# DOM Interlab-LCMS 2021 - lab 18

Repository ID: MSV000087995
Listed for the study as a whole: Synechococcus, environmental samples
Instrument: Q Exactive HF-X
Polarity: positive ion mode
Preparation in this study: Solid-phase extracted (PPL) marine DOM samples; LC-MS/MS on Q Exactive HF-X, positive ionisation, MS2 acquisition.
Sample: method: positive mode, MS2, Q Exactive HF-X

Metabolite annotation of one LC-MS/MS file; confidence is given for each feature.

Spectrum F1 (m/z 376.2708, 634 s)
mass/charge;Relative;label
81.070;6;C6H9+
83.086;10;C6H11+
97.102;24;C7H13+
107.086;12;C8H11+
109.102;5;C8H13+
111.081;7;C7H11O+
121.102;6;
125.096;51;C8H13O+
135.081;11;C9H11O+
139.076;6;C8H11O2+
139.112;6;C9H15O+
153.091;15;C9H13O2+
157.122;13;C9H17O2+
171.102;7;C9H15O3+
185.117;21;C10H17O3+
189.112;17;C9H17O4+
203.128;100;C10H19O4+
204.131;9;
217.144;10;C11H21O4+
277.217;6;C18H29O2+ (loss of CH9NO4)
345.227;17;C18H33O6+ (loss of CH5N)
374.363;6;
ID: Composition C19H38NO6+; not identified further.

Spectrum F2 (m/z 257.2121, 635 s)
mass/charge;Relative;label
57.071;28;C4H9+
69.071;29;C5H9+
71.086;58;C5H11+
81.070;39;C6H9+
83.086;28;C6H11+
85.065;26;C5H9O+
95.086;64;C7H11+
97.102;34;C7H13+
99.081;68;C6H11O+
109.102;61;C8H13+
119.086;23;C9H11+
121.101;22;
123.117;42;C9H15+
133.101;35;C10H13+
179.179;37;C13H23+ (loss of C2H6O3)
189.164;52;C14H21+ (loss of CH8O3)
197.132;24;
207.174;34;C14H23O+ (loss of CH6O2)
225.185;31;C14H25O2+ (loss of CH4O)
230.248;22;
243.196;100;C14H27O3+ (loss of CH2)
255.174;55;
ID: Likely formula C15H28O3 ([M+H]+, ion C15H29O3+).

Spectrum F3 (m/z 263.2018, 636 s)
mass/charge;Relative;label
67.055;8;C5H7+
81.070;15;C6H9+
93.070;12;C7H9+
95.086;18;C7H11+
107.086;12;C8H11+
109.102;15;C8H13+
119.086;8;C9H11+
121.101;15;
123.117;8;C9H15+
133.101;11;C10H13+
135.117;11;C10H15+
137.096;7;C9H13O+
147.117;10;C11H15+
151.112;9;C10H15O+
161.133;8;C12H17+
165.127;7;C11H17O+ (loss of C6H10O)
217.195;11;C16H25+ (loss of CH2O2)
227.179;8;C17H23+ (loss of 2 H2O)
235.206;21;C16H27O+ (loss of CO)
245.190;14;C17H25O+ (loss of H2O)
261.185;11;
263.201;100;C17H27O2+ (precursor)
ID: Composition C17H27O2+; not identified further.

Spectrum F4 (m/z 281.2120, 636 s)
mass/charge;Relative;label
57.070;14;C4H9+
69.070;11;C5H9+
81.070;23;C6H9+
83.086;12;C6H11+
93.070;11;C7H9+
95.086;28;C7H11+
107.086;12;C8H11+
109.102;20;C8H13+
121.101;17;
123.081;11;C8H11O+
123.117;12;C9H15+
133.101;15;C10H13+
135.117;11;C10H15+
149.023;28;
150.027;12;
235.206;13;C16H27O+ (loss of CH2O2)
249.185;31;C16H25O2+ (loss of CH4O)
263.201;100;C17H27O2+ (loss of H2O)
264.204;18;
279.195;15;
279.232;16;
281.211;41;C17H29O3+ (precursor)
ID: Composition C17H29O3+; not identified further.

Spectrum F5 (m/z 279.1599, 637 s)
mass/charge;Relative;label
57.071;21;C4H9+
67.055;12;C5H7+
69.071;12;C5H9+
79.055;8;C6H7+
81.070;23;C6H9+
83.086;8;C6H11+
93.070;16;C7H9+
95.086;26;C7H11+
107.086;18;C8H11+
109.102;19;C8H13+
119.086;10;C9H11+
121.101;22;
123.117;9;C9H15+
133.101;12;C10H13+
135.117;18;C10H15+
137.060;9;C8H9O2+
147.117;12;C11H15+
149.023;100;C8H5O3+
149.133;10;C11H17+
150.027;8;
263.201;50;
277.216;43;
ID: Likely formula C16H22O4 ([M+H]+, ion C16H23O4+).
Candidates for C16H22O4 [M+H]+, with the chance of each: Dibutyl phthalate, CCCCOC(=O)c1ccccc1C(=O)OCCCC (0.30); Diisobutyl phthalate, CC(C)COC(=O)c1ccccc1C(=O)OCC(C)C (0.03); none of these (0.67)
